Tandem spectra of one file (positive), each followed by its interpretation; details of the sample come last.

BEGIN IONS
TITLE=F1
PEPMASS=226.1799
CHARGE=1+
55.055 98 C4H7+ loss of C9H17NO2
57.070 59 C4H9+ loss of C9H15NO2
67.054 79 C5H7+ loss of C8H17NO2
69.070 130 C5H9+ loss of C8H15NO2
69.933 64
81.070 265 C6H9+ loss of C7H15NO2
83.085 468 C6H11+ loss of C7H13NO2
86.939 59
91.915 71
93.070 125 C7H9+ loss of C6H15NO2
95.085 327 C7H11+ loss of C6H13NO2
97.065 77 C6H9O+ loss of C7H15NO
97.101 150 C7H13+ loss of C6H11NO2
107.085 332 C8H11+ loss of C5H13NO2
109.860 76
121.101 139 C9H13+ loss of C4H11NO2
163.148 332 C12H19+ loss of CH5NO2
173.133 82 C13H17+ loss of 2 H2O + NH3
180.174 840 C12H22N+ loss of CH2O2
181.158 94 C12H21O+ loss of CH3NO
186.803 72
226.181 999 C13H24NO2+ precursor
END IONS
The ion is C13H24NO2+. RT 261 s.

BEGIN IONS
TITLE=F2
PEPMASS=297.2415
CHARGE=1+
67.054 436 C5H7+
69.070 270 C5H9+
79.054 163 C6H7+
81.070 768 C6H9+
83.086 220 C6H11+
85.065 67 C5H9O+
93.070 184 C7H9+
95.085 891 C7H11+
97.064 55 C6H9O+
97.101 200 C7H13+
105.070 57 C8H9+ loss of C10H24O3
107.085 264 C8H11+ loss of C10H22O3
109.101 434 C8H13+ loss of C10H20O3
121.101 302 C9H13+ loss of C9H20O3
123.117 220 C9H15+ loss of C9H18O3
125.095 67 C8H13O+ loss of C10H20O2
131.085 63 C10H11+ loss of C8H22O3
135.117 230 C10H15+ loss of C8H18O3
145.101 72 C11H13+ loss of C7H20O3
147.117 90 C11H15+ loss of C7H18O3
149.133 54 C11H17+ loss of C7H16O3
161.132 98 C12H17+ loss of C6H16O3
173.133 56
243.211 97 C18H27+ loss of 3 H2O
261.220 380
279.231 999 C18H31O2+ loss of H2O
280.237 83
297.243 212 C18H33O3+ precursor
END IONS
The ion is C18H33O3+. RT 262 s.

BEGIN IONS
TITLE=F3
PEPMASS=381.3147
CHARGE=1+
67.938 60
79.002 60
81.070 93 C6H9+
91.913 80
95.086 64 C7H11+
107.085 77 C8H11+
109.101 85 C8H13+
121.101 74 C9H13+
133.102 82 C10H13+
141.936 68
145.101 298 C11H13+
148.001 78
148.023 69
157.102 80
159.117 108 C12H15+
185.135 71
227.180 111 C17H23+ loss of C10H18O
281.227 86 C21H29+ loss of C6H12O
381.314 999 C27H41O+ precursor
END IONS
The ion is C27H41O+. RT 266 s.
Candidates, with the chance of each: Calcitriol, C=C1C(=CC=C2CCCC3(C)C2CCC3C(C)CCCC(C)(C)O)CC(O)CC1O as [M+H-2H2O]+ 22% | Secalciferol, C=C1CCC(O)CC1=CC=C1CCCC2(C)C1CCC2C(C)CCC(O)C(C)(C)O as [M+H-2H2O]+ 14% | C=C1C(=CC=C2CCCC3(C)C2CCC3C(C)(C)C=CC=O)CC(C)CC1C as [M+H]+ 11% | CC(C=CC=C(C)C=CC1=C(C)CC(O)CC1(C)C)=CC=CC=C(C)C(C)C as [M+H]+ 9% | C=C1C(=CC=C2CCCC3(C)C2CCC3C(C)C=CCC2CC2)CCCC1O as [M+H]+ 6% | something else 38%

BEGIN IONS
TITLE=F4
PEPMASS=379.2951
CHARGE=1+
67.054 109 C5H7+
69.070 36
70.065 36
72.081 629 C4H10N+
81.070 209 C6H9+
95.086 47 C7H11+
109.101 94 C8H13+
123.116 68 C9H15+
135.080 85 C9H11O+
147.080 127 C10H11O+
151.075 92 C9H11O2+
161.096 39
163.076 141 C10H11O2+
175.076 107 C11H11O2+
175.111 46 C12H15O+
185.097 72 C13H13O+ loss of C9H26N2O2
189.128 39
194.117 42 C11H16NO2+ loss of C11H23NO
203.106 37
227.179 75
245.189 134 C17H25O+ loss of C5H14N2O2
255.174 105
273.184 141
290.211 115 C18H28NO2+ loss of C4H11NO
344.258 495 C22H34NO2+ loss of H2O + NH3
361.284 999 C22H37N2O2+ loss of H2O
362.288 114
379.296 263 C22H39N2O3+ precursor
END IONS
Likely formula C22H38N2O3 ([M+H]+, ion C22H39N2O3+). RT 275 s.

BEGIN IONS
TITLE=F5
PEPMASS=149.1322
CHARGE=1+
55.055 40 C4H7+ loss of C7H10
67.054 79 C5H7+ loss of C6H10
69.070 101 C5H9+ loss of C6H8
79.054 148 C6H7+ loss of C5H10
81.070 291 C6H9+ loss of C5H8
83.085 18
89.940 8
91.054 47 C7H7+ loss of C4H10
93.070 626 C7H9+ loss of C4H8
94.073 14
95.085 42 C7H11+ loss of C4H6
105.070 11
106.041 8
107.085 524 C8H11+ loss of C3H6
108.089 13
121.028 29
121.064 76
121.101 268 C9H13+ loss of C2H4
122.104 12
125.961 8
149.132 999 C11H17+ precursor
END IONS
The ion is C11H17+. RT 265 s.

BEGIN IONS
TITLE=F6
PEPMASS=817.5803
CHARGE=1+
81.070 71 C6H9+
95.085 32
105.070 32
107.086 28
121.101 25
123.080 23
133.101 57 C10H13+
145.101 27
147.117 76 C11H15+
149.132 21
159.117 223 C12H15+
161.132 74 C12H17+
165.127 22
173.133 60 C13H17+
175.148 36
181.122 22
185.132 22
187.148 21
199.148 24
207.138 24
213.163 26
319.243 72 C24H31+
337.252 167 C24H33O+
343.262 33
355.263 999 C24H35O2+
356.264 125
373.273 451 C24H37O3+
374.277 22
END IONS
The ion is C48H81O10+. Class: Steroids and steroid derivatives. RT 272 s.
Candidates for C24H40O5 [2M+H]+, with the chance of each: Muricholic acid, CC(CCC(=O)O)C1CCC2C3C(O)C(O)C4CC(O)CCC4(C)C3CCC12C 30% | something else 70%

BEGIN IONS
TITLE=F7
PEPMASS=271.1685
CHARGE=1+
55.055 45 C4H7+
81.070 42 C6H9+ loss of C12H14O2
85.065 39
95.085 71 C7H11+ loss of C11H12O2
101.060 75 C5H9O2+ loss of C13H14
123.080 76 C8H11O+ loss of C10H12O
128.062 50
143.085 999 C11H11+ loss of C7H12O2
144.089 40
145.101 71 C11H13+ loss of C7H10O2
155.085 59 C12H11+ loss of C6H12O2
157.101 90 C12H13+ loss of C6H10O2
169.101 100 C13H13+ loss of C5H10O2
170.109 292 C13H14+•
171.117 181 C13H15+ loss of C5H8O2
181.101 36
183.117 49 C14H15+ loss of C4H8O2
193.101 149 C15H13+ loss of C3H10O2
197.132 54 C15H17+ loss of C3H6O2
207.116 50 C16H15+ loss of C2H8O2
209.132 146 C16H17+ loss of C2H6O2
211.148 70 C16H19+ loss of C2H4O2
220.125 57
225.163 53 C17H21+ loss of CH2O2
235.148 981 C18H19+ loss of 2 H2O
236.151 67
253.158 384 C18H21O+ loss of H2O
271.168 245 C18H23O2+ precursor
END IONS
The ion is C18H23O2+. RT 276 s.

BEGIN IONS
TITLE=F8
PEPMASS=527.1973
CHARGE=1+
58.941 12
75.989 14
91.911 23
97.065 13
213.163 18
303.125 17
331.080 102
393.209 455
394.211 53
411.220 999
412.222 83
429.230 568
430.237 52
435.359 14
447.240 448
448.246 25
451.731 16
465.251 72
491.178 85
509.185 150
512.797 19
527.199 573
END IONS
Not annotated. RT 258 s.

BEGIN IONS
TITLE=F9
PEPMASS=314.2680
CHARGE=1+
60.045 999 C2H6NO+
67.054 48 C5H7+
69.070 62 C5H9+
72.045 225 C3H6NO+
81.070 155 C6H9+
93.070 80 C7H9+
95.085 169 C7H11+
107.085 50 C8H11+
119.086 180 C9H11+ loss of C9H25NO3
121.101 86 C9H13+ loss of C9H23NO3
123.117 57 C9H15+ loss of C9H21NO3
131.085 54 C10H11+ loss of C8H25NO3
133.101 168 C10H13+ loss of C8H23NO3
142.159 302 C9H20N+ loss of C9H16O3
145.102 55 C11H13+ loss of C7H23NO3
172.133 77 C9H18NO2+ loss of C9H18O
185.132 39
248.236 39
257.837 44
296.258 227 C18H34NO2+ loss of H2O
314.269 710 C18H36NO3+ precursor
END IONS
The ion is C18H36NO3+. RT 277 s.

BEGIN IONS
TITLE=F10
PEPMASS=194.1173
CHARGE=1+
58.066 181 C3H8N+ loss of C8H8O2
60.038 13
67.055 15
71.952 67
78.966 11
81.070 34 C6H9+ loss of C5H7NO2
93.070 14
95.086 17
107.049 20
107.085 22
111.968 23
112.978 35
133.101 30 C10H13+ loss of CH3NO2
135.044 670 C8H7O2+ loss of C3H9N
135.116 63 C10H15+ loss of CHNO2
136.047 34
138.067 18
147.117 21
170.973 16
173.166 18
194.117 999 C11H16NO2+ precursor
END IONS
The ion is C11H16NO2+. RT 263 s.
Candidates for C11H16NO2 [M]+, with the chance of each: (4-carboxyphenyl)methyl-trimethylazanium, C[N+](C)(C)Cc1ccc(C(=O)O)cc1 30% | something else 70%

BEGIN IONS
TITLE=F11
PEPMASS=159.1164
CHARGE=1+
67.054 24 C5H7+ loss of C7H8
79.054 10 C6H7+ loss of C6H8
81.070 13 C6H9+ loss of C6H6
91.054 20 C7H7+ loss of C5H8
93.070 7
105.070 65 C8H9+ loss of C4H6
115.054 6
117.070 103 C9H9+ loss of C3H6
118.073 5
119.085 34 C9H11+ loss of C3H4
128.062 5
129.070 33 C10H9+ loss of C2H6
130.078 19 C10H10+•
131.085 186 C10H11+ loss of C2H4
132.089 11
143.086 7
144.093 122 C11H12+•
145.096 7
157.101 23
159.117 999 C12H15+ precursor
END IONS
The ion is C12H15+. RT 271 s.

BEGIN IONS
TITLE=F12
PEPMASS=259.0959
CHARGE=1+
72.933 36
88.864 36
119.049 45 C8H7O+ loss of C7H8O3
121.065 695 C8H9O+ loss of C7H6O3
133.100 43
137.059 145 C8H9O2+ loss of C7H6O2
149.060 999 C9H9O2+ loss of C6H6O2
159.116 68 C12H15+ loss of C3O4
165.055 206 C9H9O3+ loss of C6H6O
213.091 83 C14H13O2+ loss of CH2O2
259.096 41 C15H15O4+ precursor
END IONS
The ion is C15H15O4+. Class: Stilbenes. RT 267 s.

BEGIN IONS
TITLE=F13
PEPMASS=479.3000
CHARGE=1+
91.909 48
91.914 62
95.085 42 C7H11+
104.107 511
107.085 47 C8H11+
109.065 83 C7H9O+
126.022 255
145.101 49 C11H13+
147.117 69 C11H15+
159.116 60 C12H15+
171.116 47 C13H15+
173.131 48
183.117 61 C14H15+
184.073 219 C9H12O4+•
185.132 61 C14H17+
197.131 46 C15H17+
199.147 45 C15H19+
211.148 47 C16H19+
216.081 41
253.194 530 C19H25+
271.206 999 C19H27O+
272.208 60
289.215 50 C19H29O2+ loss of C8H14O5
309.256 61 C23H33+ loss of C4H10O7
337.253 86 C24H33O+ loss of C3H10O6
355.262 56 C24H35O2+ loss of C3H8O5
461.286 84
462.267 85
END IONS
Likely formula C27H42O7 ([M+H]+, ion C27H43O7+). Class: Steroids and steroid derivatives. RT 259 s.

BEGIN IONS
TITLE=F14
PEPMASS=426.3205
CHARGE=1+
62.043 94
81.070 98 C6H9+
95.086 170 C7H11+
97.930 105
107.086 180 C8H11+
109.101 169 C8H13+
119.085 141 C9H11+
131.086 120 C10H11+
133.101 130 C10H13+
133.890 102
136.048 100
145.102 378 C11H13+
147.117 164 C11H15+
159.117 188 C12H15+
161.132 110 C12H17+
164.885 91
173.133 106 C13H17+
187.148 135 C14H19+
199.148 101 C15H19+
213.163 106 C16H21+
255.210 110
337.254 186
355.262 999 C24H35O2+ loss of H9NO3
373.273 395 C24H37O3+ loss of 2 H2O + NH3
END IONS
Level 3: C24H40O5 | [M+NH4]+ | cholic acid or isomer | CC(CCC(=O)O)C1CCC2C3C(O)CC4CC(O)CCC4(C)C3CC(O)C12C. Belongs to Steroids and steroid derivatives. RT 273 s.

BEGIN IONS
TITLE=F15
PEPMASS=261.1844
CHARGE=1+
55.055 74 C4H7+
81.070 100 C6H9+ loss of C11H16O2
93.070 59 C7H9+ loss of C10H16O2
95.085 100 C7H11+ loss of C10H14O2
101.060 87 C5H9O2+ loss of C12H16
105.070 118 C8H9+ loss of C9H16O2
107.085 116 C8H11+ loss of C9H14O2
115.075 59 C6H11O2+ loss of C11H14
119.085 283 C9H11+ loss of C8H14O2
121.101 89 C9H13+ loss of C8H12O2
128.947 44
133.101 415 C10H13+ loss of C7H12O2
145.101 87 C11H13+ loss of C6H12O2
147.116 226 C11H15+ loss of C6H10O2
159.117 101 C12H15+ loss of C5H10O2
201.164 206 C15H21+ loss of C2H4O2
225.163 113 C17H21+ loss of 2 H2O
227.905 56
243.174 80 C17H23O+ loss of H2O
261.184 999 C17H25O2+ precursor
END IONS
The ion is C17H25O2+. RT 257 s.

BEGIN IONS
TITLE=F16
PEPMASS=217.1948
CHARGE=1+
56.965 229
57.954 43
81.070 208 C6H9+ loss of C10H16
81.941 59
91.054 55 C7H7+ loss of C9H18
93.070 253 C7H9+ loss of C9H16
95.085 227 C7H11+ loss of C9H14
105.069 131 C8H9+ loss of C8H16
107.085 80 C8H11+ loss of C8H14
109.101 107 C8H13+ loss of C8H12
119.086 257 C9H11+ loss of C7H14
121.101 256 C9H13+ loss of C7H12
133.101 262 C10H13+ loss of C6H12
135.117 237 C10H15+ loss of C6H10
143.086 69
147.117 327 C11H15+ loss of C5H10
159.118 74 C12H15+ loss of C4H10
161.132 306 C12H17+ loss of C4H8
199.148 120
203.101 56
217.195 999 C16H25+ precursor
END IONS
The ion is C16H25+. RT 274 s.

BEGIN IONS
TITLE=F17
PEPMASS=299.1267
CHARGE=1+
59.079 14
91.914 19
105.070 41 C8H9+ loss of C10H10O4
107.049 544 C7H7O+ loss of C11H12O3
108.053 17
121.065 30 C8H9O+ loss of C10H10O3
133.065 999 C9H9O+ loss of C9H10O3
134.068 31
135.043 18 C8H7O2+ loss of C10H12O2
145.064 40 C10H9O+ loss of C8H10O3
149.060 71 C9H9O2+ loss of C9H10O2
159.080 31 C11H11O+ loss of C7H8O3
235.113 67
245.096 34 C18H13O+ loss of 3 H2O
263.106 168 C18H15O2+ loss of 2 H2O
281.117 116 C18H17O3+ loss of H2O
299.130 95 C18H19O4+ precursor
END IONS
Neutral formula C18H18O4 ([M+H]+); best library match Enterolactone, SMILES O=C1OCC(Cc2cccc(O)c2)C1Cc1cccc(O)c1. Compound class: Lignans, neolignans and related compounds > Furanoid lignans. RT 256 s.

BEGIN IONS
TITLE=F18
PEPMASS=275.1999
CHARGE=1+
55.055 30 C4H7+
67.054 67 C5H7+
69.070 58 C5H9+
71.085 29 C5H11+
73.991 35
81.070 59 C6H9+ loss of C12H18O2
84.901 38
91.054 159 C7H7+ loss of C11H20O2
91.911 43
93.070 69 C7H9+ loss of C11H18O2
95.085 67 C7H11+ loss of C11H16O2
98.856 29
105.070 238 C8H9+ loss of C10H18O2
107.085 161 C8H11+ loss of C10H16O2
109.101 44 C8H13+ loss of C10H14O2
119.086 234 C9H11+ loss of C9H16O2
121.101 53 C9H13+ loss of C9H14O2
133.101 243 C10H13+ loss of C8H14O2
135.080 44 C9H11O+ loss of C9H16O
135.117 51 C10H15+ loss of C8H12O2
145.101 60 C11H13+ loss of C7H14O2
147.117 244 C11H15+ loss of C7H12O2
159.117 149 C12H15+ loss of C6H12O2
161.132 55 C12H17+ loss of C6H10O2
257.190 55 C18H25O+ loss of H2O
275.200 999 C18H27O2+ precursor
END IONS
The ion is C18H27O2+. Class: Fatty Acyls. RT 255 s.

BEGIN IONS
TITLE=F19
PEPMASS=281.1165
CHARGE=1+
81.070 10
105.070 47 C8H9+ loss of C10H8O3
107.049 58 C7H7O+ loss of C11H10O2
133.065 999 C9H9O+ loss of C9H8O2
134.068 38
135.043 10
149.059 88 C9H9O2+ loss of C9H8O
217.101 11
235.112 14
245.096 77 C18H13O+ loss of 2 H2O
248.083 12
263.106 175 C18H15O2+ loss of H2O
281.116 193 C18H17O3+ precursor
END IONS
The ion is C18H17O3+. Class: Furanoid lignans. RT 256 s.
Candidates for C18H18O4 [M+H-H2O]+, with the chance of each: Enterolactone, O=C1OCC(Cc2cccc(O)c2)C1Cc1cccc(O)c1 30% | something else 70%

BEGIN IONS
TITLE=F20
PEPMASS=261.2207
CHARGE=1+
67.054 140 C5H7+ loss of C13H22O
69.070 56 C5H9+ loss of C13H20O
79.054 162 C6H7+ loss of C12H22O
81.070 262 C6H9+ loss of C12H20O
83.085 39 C6H11+ loss of C12H18O
91.054 55 C7H7+ loss of C11H22O
93.070 213 C7H9+ loss of C11H20O
95.085 350 C7H11+ loss of C11H18O
105.070 80 C8H9+ loss of C10H20O
107.085 220 C8H11+ loss of C10H18O
109.101 187 C8H13+ loss of C10H16O
119.086 127 C9H11+ loss of C9H18O
121.101 303 C9H13+ loss of C9H16O
123.080 42 C8H11O+ loss of C10H18
131.086 57 C10H11+ loss of C8H18O
133.101 239 C10H13+ loss of C8H16O
135.117 234 C10H15+ loss of C8H14O
145.101 133 C11H13+ loss of C7H16O
147.117 283 C11H15+ loss of C7H14O
149.133 54 C11H17+ loss of C7H12O
159.117 180 C12H15+ loss of C6H14O
161.132 204 C12H17+ loss of C6H12O
173.132 139 C13H17+ loss of C5H12O
186.079 43
187.148 57 C14H19+ loss of C4H10O
201.163 46 C15H21+ loss of C3H8O
243.211 278 C18H27+ loss of H2O
261.221 999 C18H29O+ precursor
END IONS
The ion is C18H29O+. RT 262 s.

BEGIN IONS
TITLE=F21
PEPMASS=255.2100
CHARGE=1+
55.054 20 C4H7+
81.070 35 C6H9+ loss of C13H18
83.086 20 C6H11+ loss of C13H16
93.070 41 C7H9+ loss of C12H18
95.085 63 C7H11+ loss of C12H16
105.070 62 C8H9+ loss of C11H18
107.086 40 C8H11+ loss of C11H16
109.101 27 C8H13+ loss of C11H14
117.070 18 C9H9+ loss of C10H18
119.086 21 C9H11+ loss of C10H16
131.086 19 C10H11+ loss of C9H16
133.102 22 C10H13+ loss of C9H14
143.085 24 C11H11+ loss of C8H16
145.101 83 C11H13+ loss of C8H14
147.116 78 C11H15+ loss of C8H12
149.132 20 C11H17+ loss of C8H10
157.101 29 C12H13+ loss of C7H14
159.116 191 C12H15+ loss of C7H12
161.132 40 C12H17+ loss of C7H10
171.117 22 C13H15+ loss of C6H12
173.132 97 C13H17+ loss of C6H10
185.133 26 C14H17+ loss of C5H10
199.148 34 C15H19+ loss of C4H8
223.117 66
232.122 68
236.151 84
237.164 35
255.210 999 C19H27+ precursor
END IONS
The ion is C19H27+. RT 276 s.
Candidates for C19H30O2 [M+H-2H2O]+, with the chance of each: Androsterone, CC12CCC3C(CCC4CC(O)CCC43C)C1CCC2=O 12% | CC12C=CCC1C1C(O)CC3CC(O)CCC3(C)C1CC2 6% | something else 82%

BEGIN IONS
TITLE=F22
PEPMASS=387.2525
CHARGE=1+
81.070 41
93.070 80 C7H9+
95.085 37 C7H11+
109.101 41
133.101 30 C10H13+
145.101 34 C11H13+
159.116 39 C12H15+
173.096 40 C12H13O+
183.116 29 C14H15+
195.116 40 C15H15+ loss of C9H20O4
197.132 32 C15H17+ loss of C9H18O4
209.131 29
213.127 79 C15H17O+ loss of C9H18O3
223.147 31 C17H19+ loss of C7H16O4
225.127 41 C16H17O+ loss of C8H18O3
227.142 69 C16H19O+ loss of C8H16O3
241.159 39 C17H21O+ loss of C7H14O3
243.137 87 C16H19O2+ loss of C8H16O2
257.154 28 C17H21O2+ loss of C7H14O2
269.153 37
305.226 40 C23H29+ loss of CH6O4
309.185 69 C21H25O2+ loss of C3H10O2
323.236 85 C23H31O+ loss of CH2O2 + H2O
333.221 261 C24H29O+ loss of 3 H2O
351.231 448 C24H31O2+ loss of 2 H2O
352.235 67
369.241 411 C24H33O3+ loss of H2O
387.252 999 C24H35O4+ precursor
END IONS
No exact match. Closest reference: 3alpha,6beta,7beta,12alpha-Tetrahydroxy-5beta-cholan-24-oic Acid, CC(CCC(=O)O)C1CCC2C3C(O)C(O)C4CC(O)CCC4(C)C3CC(O)C12C ([M+H-2H2O]+ 389.2686), shifted by -2.0157 (-H2). That gives C24H35O4+. The scaffold is a hypothesis. RT 263 s.

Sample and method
Sample origin: Mus musculus
Mass spectrometer: Q Exactive
Sample metadata: method: C18 reverse phase, positive mode, Q Exactive; strain: C57BL/6N; latitude and longitude as deposited: 42.06 N, 87.67 W; treatment: MV; sleep: ad libitum; extract: methanol-water (1:1); material: stool; time: necropsy
Study: ONR Primary - Stool
Accession: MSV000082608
